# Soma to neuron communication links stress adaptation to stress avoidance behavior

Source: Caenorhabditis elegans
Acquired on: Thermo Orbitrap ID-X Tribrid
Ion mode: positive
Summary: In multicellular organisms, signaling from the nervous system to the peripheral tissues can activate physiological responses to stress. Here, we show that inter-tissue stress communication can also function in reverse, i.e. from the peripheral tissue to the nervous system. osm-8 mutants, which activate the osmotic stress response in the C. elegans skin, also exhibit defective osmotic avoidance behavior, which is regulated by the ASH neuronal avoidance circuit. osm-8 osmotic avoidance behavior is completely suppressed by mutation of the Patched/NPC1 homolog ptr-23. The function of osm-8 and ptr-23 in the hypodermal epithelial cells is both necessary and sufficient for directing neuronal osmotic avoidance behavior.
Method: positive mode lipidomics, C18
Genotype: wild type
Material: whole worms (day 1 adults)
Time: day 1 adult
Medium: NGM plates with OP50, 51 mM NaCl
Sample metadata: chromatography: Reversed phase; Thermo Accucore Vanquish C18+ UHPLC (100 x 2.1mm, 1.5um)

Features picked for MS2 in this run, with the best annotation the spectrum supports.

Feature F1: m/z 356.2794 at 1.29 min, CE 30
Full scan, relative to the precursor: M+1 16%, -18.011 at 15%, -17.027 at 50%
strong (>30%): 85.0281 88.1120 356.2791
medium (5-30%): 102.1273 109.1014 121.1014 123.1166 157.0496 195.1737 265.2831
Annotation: The ion is C20H38NO4+.
Peak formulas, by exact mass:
356.2791 precursor
195.1737 C13H23O+ loss of C7H15NO3
157.0496 C7H9O4+ loss of C13H29N
123.1166 C9H15+
121.1014 C9H13+
109.1014 C8H13+
102.1273 C6H16N+
88.1120 C5H14N+
85.0281 C4H5O2+

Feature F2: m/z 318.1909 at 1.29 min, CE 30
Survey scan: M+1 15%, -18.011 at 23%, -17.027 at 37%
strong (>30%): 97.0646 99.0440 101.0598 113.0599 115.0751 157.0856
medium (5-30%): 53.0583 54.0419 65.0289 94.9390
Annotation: The ion is C15H28NO6+.
Peak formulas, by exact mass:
157.0856 C8H13O3+ loss of C7H15NO3
115.0751 C6H11O2+
113.0599 C6H9O2+
101.0598 C5H9O2+
99.0440 C5H7O2+
97.0646 C6H9O+

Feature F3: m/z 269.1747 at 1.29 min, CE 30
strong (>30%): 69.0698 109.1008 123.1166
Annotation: The ion is C15H25O4+.
Peak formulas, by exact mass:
123.1166 C9H15+ loss of C6H10O4
109.1008 C8H13+ loss of C7H12O4
69.0698 C5H9+

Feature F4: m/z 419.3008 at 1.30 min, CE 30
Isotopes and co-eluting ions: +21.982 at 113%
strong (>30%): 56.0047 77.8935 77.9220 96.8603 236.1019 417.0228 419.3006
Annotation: Unassigned.

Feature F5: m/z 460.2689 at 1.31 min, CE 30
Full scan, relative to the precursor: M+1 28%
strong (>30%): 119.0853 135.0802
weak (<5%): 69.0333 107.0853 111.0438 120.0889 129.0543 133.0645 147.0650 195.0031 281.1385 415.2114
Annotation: Level 4: C26H38NO6+.
Peak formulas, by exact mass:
147.0650 C6H11O4+
135.0802 C9H11O+
129.0543 C6H9O3+
119.0853 C9H11+

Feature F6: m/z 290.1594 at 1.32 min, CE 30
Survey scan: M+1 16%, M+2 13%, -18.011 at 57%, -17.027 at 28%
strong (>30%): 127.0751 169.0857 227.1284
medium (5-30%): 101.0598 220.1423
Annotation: The ion is C13H24NO6+.
Peak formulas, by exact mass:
169.0857 C9H13O3+ loss of C4H11NO3
127.0751 C7H11O2+ loss of C6H13NO4
101.0598 C5H9O2+ loss of C8H15NO4

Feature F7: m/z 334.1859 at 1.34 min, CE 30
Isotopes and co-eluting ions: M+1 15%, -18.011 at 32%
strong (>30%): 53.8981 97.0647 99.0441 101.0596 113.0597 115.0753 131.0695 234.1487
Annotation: The ion is C15H28NO7+.
Peak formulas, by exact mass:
234.1487 C14H20NO2+ loss of CH8O5
131.0695 C6H11O3+
115.0753 C6H11O2+
113.0597 C6H9O2+
101.0596 C5H9O2+
99.0441 C5H7O2+
97.0647 C6H9O+

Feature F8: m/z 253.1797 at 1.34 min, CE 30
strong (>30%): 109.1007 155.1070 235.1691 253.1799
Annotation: The ion is C15H25O3+.
Ranked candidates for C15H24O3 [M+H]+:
2-cyclopentyl-4-hydroxy-2-(3-methylbutyl)-3H-pyran-6-one, CC(C)CCC1(C2CCCC2)CC(O)=CC(=O)O1: 0.07
CC1=CCC(CC=CC(C)(O)CC(=O)O)C1(C)C: 0.03
other: 0.90
Peak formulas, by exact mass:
253.1799 precursor
235.1691 C15H23O2+ loss of H2O
155.1070 C9H15O2+ loss of C6H10O
109.1007 C8H13+ loss of C7H12O3

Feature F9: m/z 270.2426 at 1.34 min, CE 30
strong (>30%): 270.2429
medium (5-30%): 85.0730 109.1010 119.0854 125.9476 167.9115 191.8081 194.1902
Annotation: The ion is C16H32NO2+.
Peak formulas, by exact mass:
270.2429 precursor
194.1902 C13H24N+ loss of C3H8O2
119.0854 C9H11+ loss of C7H21NO2
109.1010 C8H13+ loss of C8H19NO2

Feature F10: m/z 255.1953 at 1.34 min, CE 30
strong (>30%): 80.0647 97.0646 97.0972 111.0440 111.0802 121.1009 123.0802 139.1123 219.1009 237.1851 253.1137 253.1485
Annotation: The ion is C15H27O3+.
Ranked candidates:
CC(C)CC(O)C1OC2C(CCC(C)(O)C2O)C1C as [M+H-H2O]+: 0.09
3-decylidene-4-hydroxy-5-methyloxolan-2-one, CCCCCCCCCC=C1C(=O)OC(C)C1O as [M+H]+: 0.03
other: 0.88
Peak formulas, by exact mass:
237.1851 C15H25O2+ loss of H2O
139.1123 C9H15O+ loss of C6H12O2
123.0802 C8H11O+ loss of C7H16O2
121.1009 C9H13+ loss of C6H14O3
111.0802 C7H11O+ loss of C8H16O2
111.0440 C6H7O2+ loss of C9H20O
97.0646 C6H9O+ loss of C9H18O2

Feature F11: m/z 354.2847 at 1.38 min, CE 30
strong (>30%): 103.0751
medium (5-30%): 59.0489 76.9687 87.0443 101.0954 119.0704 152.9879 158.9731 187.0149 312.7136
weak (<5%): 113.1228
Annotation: Ion C17H40NO6+, likely [M+NH4]+ of C17H36O6; structure open.
Ranked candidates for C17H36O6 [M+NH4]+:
CCCCOCCOCCOCOCCOCCOCCCC: 0.42
other: 0.58
Peak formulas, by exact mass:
119.0704 C5H11O3+
103.0751 C5H11O2+
101.0954 C6H13O+
87.0443 C4H7O2+
59.0489 C3H7O+

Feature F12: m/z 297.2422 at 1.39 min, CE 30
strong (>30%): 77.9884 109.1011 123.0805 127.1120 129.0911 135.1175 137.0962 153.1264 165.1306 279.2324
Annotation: The ion is C18H33O3+.
Peak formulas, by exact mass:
153.1264 C10H17O+ loss of C8H16O2
137.0962 C9H13O+ loss of C9H20O2
135.1175 C10H15+ loss of C8H18O3
129.0911 C7H13O2+ loss of C11H20O
127.1120 C8H15O+ loss of C10H18O2
123.0805 C8H11O+ loss of C10H22O2
109.1011 C8H13+ loss of C10H20O3

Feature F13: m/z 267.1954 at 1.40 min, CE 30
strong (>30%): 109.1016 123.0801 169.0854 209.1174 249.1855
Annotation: The ion is C16H27O3+.
Peak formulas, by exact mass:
209.1174 C12H17O3+ loss of C4H10
169.0854 C9H13O3+ loss of C7H14
123.0801 C8H11O+ loss of C8H16O2
109.1016 C8H13+ loss of C8H14O3

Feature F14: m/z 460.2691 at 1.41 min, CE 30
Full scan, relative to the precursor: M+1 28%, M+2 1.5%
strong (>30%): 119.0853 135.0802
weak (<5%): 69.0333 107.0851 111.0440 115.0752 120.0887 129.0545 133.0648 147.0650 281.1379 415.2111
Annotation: The ion is best explained as C26H38NO6+.
Peak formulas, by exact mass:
135.0802 C9H11O+
129.0545 C6H9O3+
119.0853 C9H11+

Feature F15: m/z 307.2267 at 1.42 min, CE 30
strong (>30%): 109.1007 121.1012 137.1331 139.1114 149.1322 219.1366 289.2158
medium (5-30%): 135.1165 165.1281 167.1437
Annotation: The ion is C19H31O3+.
Peak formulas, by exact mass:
289.2158 C19H29O2+ loss of H2O
219.1366 C14H19O2+ loss of C5H12O
149.1322 C11H17+ loss of C8H14O3
139.1114 C9H15O+ loss of C10H16O2
137.1331 C10H17+ loss of C9H14O3
135.1165 C10H15+ loss of C9H16O3
121.1012 C9H13+ loss of C10H18O3
109.1007 C8H13+ loss of C11H18O3

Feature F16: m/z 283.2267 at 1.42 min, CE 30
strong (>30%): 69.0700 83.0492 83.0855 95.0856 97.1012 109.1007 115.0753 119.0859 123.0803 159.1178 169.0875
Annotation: The ion is C17H31O3+.
Peak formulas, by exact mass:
123.0803 C8H11O+ loss of C9H20O2
119.0859 C9H11+ loss of C8H20O3
115.0753 C6H11O2+ loss of C11H20O
109.1007 C8H13+ loss of C9H18O3
97.1012 C7H13+ loss of C10H18O3
95.0856 C7H11+ loss of C10H20O3
83.0855 C6H11+
83.0492 C5H7O+
69.0700 C5H9+

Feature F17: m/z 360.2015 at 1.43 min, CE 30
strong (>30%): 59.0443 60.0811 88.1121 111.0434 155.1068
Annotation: The ion is C17H30NO7+.
Peak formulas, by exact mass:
155.1068 C9H15O2+
111.0434 C6H7O2+
88.1121 C5H14N+
60.0811 C3H10N+

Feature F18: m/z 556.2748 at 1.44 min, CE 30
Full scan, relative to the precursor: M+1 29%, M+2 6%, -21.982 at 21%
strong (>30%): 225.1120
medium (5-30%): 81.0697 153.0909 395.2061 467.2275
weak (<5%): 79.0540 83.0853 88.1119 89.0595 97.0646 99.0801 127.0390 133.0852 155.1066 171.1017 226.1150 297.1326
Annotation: Ion C27H42NO11+, likely [M+NH4]+ of C27H38O11; structure open. Class: Carboxylic acids and derivatives.
Ranked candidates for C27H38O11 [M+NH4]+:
C=CC(=O)OCC(CC)(COCCC(=O)OCC(CC)(COC(=O)C=C)COC(=O)C=C)COC(=O)C=C: 0.46
C=CC(=O)OCCC(=O)OCC(CC)(COCC(CC)(COC(=O)C=C)COC(=O)C=C)COC(=O)C=C (in silico): 0.04
other: 0.50
Peak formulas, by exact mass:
467.2275 C24H35O9+ loss of C3H7NO2
395.2061 C21H31O7+ loss of C6H11NO4
225.1120 C12H17O4+
153.0909 C9H13O2+
99.0801 C6H11O+
81.0697 C6H9+
